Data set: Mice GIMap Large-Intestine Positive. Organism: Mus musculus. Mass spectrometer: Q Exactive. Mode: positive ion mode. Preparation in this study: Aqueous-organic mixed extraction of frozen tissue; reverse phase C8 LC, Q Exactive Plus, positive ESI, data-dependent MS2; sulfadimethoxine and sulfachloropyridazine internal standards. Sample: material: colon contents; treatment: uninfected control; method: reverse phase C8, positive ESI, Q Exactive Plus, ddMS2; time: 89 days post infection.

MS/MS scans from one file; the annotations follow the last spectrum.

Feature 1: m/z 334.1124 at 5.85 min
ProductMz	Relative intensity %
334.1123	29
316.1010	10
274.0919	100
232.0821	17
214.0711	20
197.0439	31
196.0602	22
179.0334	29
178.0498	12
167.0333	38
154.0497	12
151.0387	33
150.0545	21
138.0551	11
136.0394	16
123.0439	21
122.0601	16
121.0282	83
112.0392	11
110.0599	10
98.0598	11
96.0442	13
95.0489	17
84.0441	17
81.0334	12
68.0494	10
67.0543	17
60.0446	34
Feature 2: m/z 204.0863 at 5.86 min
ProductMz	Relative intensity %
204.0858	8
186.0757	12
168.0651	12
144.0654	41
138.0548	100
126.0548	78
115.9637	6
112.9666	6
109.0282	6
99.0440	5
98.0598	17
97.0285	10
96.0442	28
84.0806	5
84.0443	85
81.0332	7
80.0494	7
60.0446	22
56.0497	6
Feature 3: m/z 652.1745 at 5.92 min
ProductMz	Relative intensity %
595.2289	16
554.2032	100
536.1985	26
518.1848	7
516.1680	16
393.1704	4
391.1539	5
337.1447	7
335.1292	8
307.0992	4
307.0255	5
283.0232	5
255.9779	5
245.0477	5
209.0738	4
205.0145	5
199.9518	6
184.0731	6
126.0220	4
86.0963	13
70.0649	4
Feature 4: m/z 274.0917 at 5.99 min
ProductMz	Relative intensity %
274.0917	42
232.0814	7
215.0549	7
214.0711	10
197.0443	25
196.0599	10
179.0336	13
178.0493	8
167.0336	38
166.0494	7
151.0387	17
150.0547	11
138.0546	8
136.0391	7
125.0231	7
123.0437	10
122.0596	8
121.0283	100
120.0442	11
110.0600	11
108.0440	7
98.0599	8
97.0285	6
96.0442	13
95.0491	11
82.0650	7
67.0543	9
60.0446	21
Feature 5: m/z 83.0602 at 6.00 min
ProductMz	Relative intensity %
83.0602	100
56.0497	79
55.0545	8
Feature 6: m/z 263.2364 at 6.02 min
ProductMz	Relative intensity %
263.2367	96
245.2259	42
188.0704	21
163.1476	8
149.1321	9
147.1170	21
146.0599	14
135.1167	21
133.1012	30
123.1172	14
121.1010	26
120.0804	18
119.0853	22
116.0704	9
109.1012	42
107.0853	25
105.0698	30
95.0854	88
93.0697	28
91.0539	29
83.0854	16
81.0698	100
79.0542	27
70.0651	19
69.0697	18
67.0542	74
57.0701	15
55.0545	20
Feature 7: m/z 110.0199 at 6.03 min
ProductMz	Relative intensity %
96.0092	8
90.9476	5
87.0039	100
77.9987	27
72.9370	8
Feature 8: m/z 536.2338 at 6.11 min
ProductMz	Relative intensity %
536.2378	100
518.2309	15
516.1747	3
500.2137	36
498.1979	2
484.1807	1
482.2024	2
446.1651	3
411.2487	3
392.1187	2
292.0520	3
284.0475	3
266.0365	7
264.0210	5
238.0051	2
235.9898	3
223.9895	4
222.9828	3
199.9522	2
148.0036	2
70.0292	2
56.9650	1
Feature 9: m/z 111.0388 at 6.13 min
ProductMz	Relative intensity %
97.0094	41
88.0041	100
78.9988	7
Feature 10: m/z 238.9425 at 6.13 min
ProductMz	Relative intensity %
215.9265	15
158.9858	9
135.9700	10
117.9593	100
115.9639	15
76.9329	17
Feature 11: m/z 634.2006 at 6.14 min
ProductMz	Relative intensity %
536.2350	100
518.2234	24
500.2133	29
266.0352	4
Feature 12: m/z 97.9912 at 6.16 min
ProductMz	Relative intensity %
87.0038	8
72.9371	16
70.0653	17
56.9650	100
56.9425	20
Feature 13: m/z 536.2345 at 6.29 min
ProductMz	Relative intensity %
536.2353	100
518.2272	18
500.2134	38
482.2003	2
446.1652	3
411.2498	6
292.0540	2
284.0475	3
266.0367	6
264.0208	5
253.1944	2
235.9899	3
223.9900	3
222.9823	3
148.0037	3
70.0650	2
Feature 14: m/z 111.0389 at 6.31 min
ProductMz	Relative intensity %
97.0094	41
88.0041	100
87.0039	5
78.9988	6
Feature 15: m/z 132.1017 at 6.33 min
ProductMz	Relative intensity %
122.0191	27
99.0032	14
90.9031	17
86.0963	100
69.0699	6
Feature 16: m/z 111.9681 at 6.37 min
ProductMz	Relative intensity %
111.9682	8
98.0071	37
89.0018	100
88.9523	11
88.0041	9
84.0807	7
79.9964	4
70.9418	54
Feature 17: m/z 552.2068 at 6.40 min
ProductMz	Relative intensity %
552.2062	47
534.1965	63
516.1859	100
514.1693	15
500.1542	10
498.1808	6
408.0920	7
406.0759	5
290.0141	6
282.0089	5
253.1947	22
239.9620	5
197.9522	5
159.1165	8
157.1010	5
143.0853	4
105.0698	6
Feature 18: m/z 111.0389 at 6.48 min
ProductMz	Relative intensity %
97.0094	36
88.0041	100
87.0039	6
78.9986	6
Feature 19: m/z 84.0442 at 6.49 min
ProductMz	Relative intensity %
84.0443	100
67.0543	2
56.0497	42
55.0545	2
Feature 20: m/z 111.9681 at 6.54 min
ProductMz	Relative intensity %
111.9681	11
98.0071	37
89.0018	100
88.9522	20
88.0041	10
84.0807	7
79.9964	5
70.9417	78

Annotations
1 (334.1124): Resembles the [M+H-H2O]+ spectrum of N-acetylneuraminate (CC(=O)NC1C(O)CC(O)(C(=O)O)OC1C(O)C(O)CO, m/z 292.1027); the precursor differs by +C2H2O. Ion formula C13H20NO9+. Probably an acetyl group added; the site is not known. The link is tentative.
Fragment ions: 60.0446 = C2H6NO+; 68.0494 = C4H6N+; 81.0334 = C5H5O+; 84.0441 = C4H6NO+; 98.0598 = C5H8NO+; 110.0599 = C6H8NO+; 112.0392 = C5H6NO2+; 121.0282 = C7H5O2+; 122.0601 = C7H8NO+; 123.0439 = C7H7O2+; 136.0394 = C7H6NO2+; 138.0551 = C7H8NO2+; 150.0545 = C8H8NO2+; 151.0387 = C8H7O3+; 154.0497 = C7H8NO3+; 167.0333 = C8H7O4+; 178.0498 = C9H8NO3+; 179.0334 = C9H7O4+; 196.0602 = C9H10NO4+; 197.0439 = C9H9O5+; 214.0711 = C9H12NO5+; 232.0821 = C9H14NO6+; 274.0919 = C11H16NO7+ (loss of C2H4O2); 334.1123 = precursor
2 (204.0863): N-acetylglucosamine, C8H15NO6, [M+H-H2O]+, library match (level 2). SMILES CC(O)=NC1C(O)OC(CO)C(O)C1O The spectrum does not separate it from N-Acetyl-D-Mannosamine (CC(=O)NC(C=O)C(O)C(O)C(O)CO). Belongs to Organooxygen compounds.
Fragment ions: 56.0497 = C3H6N+; 60.0446 = C2H6NO+; 80.0494 = C5H6N+; 81.0332 = C5H5O+; 84.0443 = C4H6NO+; 96.0442 = C5H6NO+; 97.0285 = C5H5O2+; 98.0598 = C5H8NO+; 99.0440 = C5H7O2+; 109.0282 = C6H5O2+ (loss of C2H9NO3); 126.0548 = C6H8NO2+ (loss of C2H6O3); 138.0548 = C7H8NO2+ (loss of CH6O3); 144.0654 = C6H10NO3+ (loss of C2H4O2); 168.0651 = C8H10NO3+ (loss of 2 H2O); 186.0757 = C8H12NO4+ (loss of H2O); 204.0858 = precursor
3 (652.1745): Unknown.
4 (274.0917): The ion is C11H16NO7+. Likely class: Organooxygen compounds. Confidence 1.00.
Fragment ions: 60.0446 = C2H6NO+; 67.0543 = C5H7+; 82.0650 = C5H8N+; 95.0491 = C6H7O+; 96.0442 = C5H6NO+; 97.0285 = C5H5O2+; 98.0599 = C5H8NO+; 108.0440 = C6H6NO+; 110.0600 = C6H8NO+; 120.0442 = C7H6NO+; 121.0283 = C7H5O2+; 122.0596 = C7H8NO+; 123.0437 = C7H7O2+; 125.0231 = C6H5O3+; 136.0391 = C7H6NO2+; 138.0546 = C7H8NO2+; 150.0547 = C8H8NO2+; 151.0387 = C8H7O3+; 166.0494 = C8H8NO3+; 167.0336 = C8H7O4+; 178.0493 = C9H8NO3+ (loss of C2H8O4); 179.0336 = C9H7O4+ (loss of C2H9NO3); 196.0599 = C9H10NO4+ (loss of C2H6O3); 197.0443 = C9H9O5+ (loss of C2H7NO2); 214.0711 = C9H12NO5+ (loss of C2H4O2); 215.0549 = C9H11O6+ (loss of C2H5NO); 232.0814 = C9H14NO6+ (loss of C2H2O); 274.0917 = precursor
5 (83.0602): Likely formula C4H6N2 ([M+H]+, ion C4H7N2+).
Fragment ions: 56.0497 = C3H6N+ (loss of HCN); 83.0602 = precursor
Structure candidates for C4H6N2 [M+H]+, most likely first: Fomepizole, Cc1cn[nH]c1 (0.22); 4-methylimidazole, Cc1cnc[nH]1 (0.05); N-methylpyrazole, Cn1cccn1 (0.04); 5-methyl-1H-pyrazole, Cc1ccn[nH]1 (0.03); 1-Methylimidazole, Cn1ccnc1 (0.03); something else (0.63)
6 (263.2364): FA 18:2, C18H32O2, [M+H-H2O]+ (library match).
Fragment ions: 55.0545 = C4H7+; 57.0701 = C4H9+; 67.0542 = C5H7+; 69.0697 = C5H9+; 79.0542 = C6H7+; 81.0698 = C6H9+; 83.0854 = C6H11+; 91.0539 = C7H7+; 93.0697 = C7H9+; 95.0854 = C7H11+; 105.0698 = C8H9+; 107.0853 = C8H11+; 109.1012 = C8H13+; 119.0853 = C9H11+; 121.1010 = C9H13+; 123.1172 = C9H15+; 133.1012 = C10H13+; 135.1167 = C10H15+; 147.1170 = C11H15+; 149.1321 = C11H17+; 263.2367 = precursor
7 (110.0199): Unknown.
8 (536.2338): Unknown.
9 (111.0388): No annotation.
10 (238.9425): Not annotated.
11 (634.2006): No confident match or formula.
12 (97.9912): No confident match or formula.
13 (536.2345): No confident match or formula.
14 (111.0389): No confident match or formula.
15 (132.1017): Likely formula C6H13NO2 ([M+H]+, ion C6H14NO2+). Likely class: Carboxylic acids and derivatives.
Fragment ions: 69.0699 = C5H9+ (loss of CH5NO2); 86.0963 = C5H12N+ (loss of CH2O2)
Structure candidates for C6H13NO2 [M+H]+, most likely first: Leucine, CC(C)CC(N)C(=O)O (0.22); Isoleucine, CCC(C)C(N)C(=O)O (0.13); Norleucine, CCCCC(N)C(=O)O (0.03); something else (0.62)
16 (111.9681): Unknown.
17 (552.2068): Precursor ion composition C26H34NO12+; no structure assigned.
Fragment ions: 105.0698 = C8H9+; 143.0853 = C11H11+; 157.1010 = C12H13+; 159.1165 = C12H15+; 197.9522 = C2NO10+; 239.9620 = C4H2NO11+; 253.1947 = C19H25+; 282.0089 = C7H8NO11+; 290.0141 = C9H8NO10+; 406.0759 = C18H16NO10+; 408.0920 = C18H18NO10+; 500.1542 = C25H26NO10+ (loss of CH8O2); 516.1859 = C26H30NO10+ (loss of 2 H2O); 534.1965 = C26H32NO11+ (loss of H2O); 552.2062 = precursor
18 (111.0389): No confident match or formula.
19 (84.0442): The ion is C4H6NO+. May be an in-source fragment. Confidence 0.99.
Fragment ions: 56.0497 = C3H6N+ (loss of CO); 84.0443 = precursor
20 (111.9681): Unassigned.
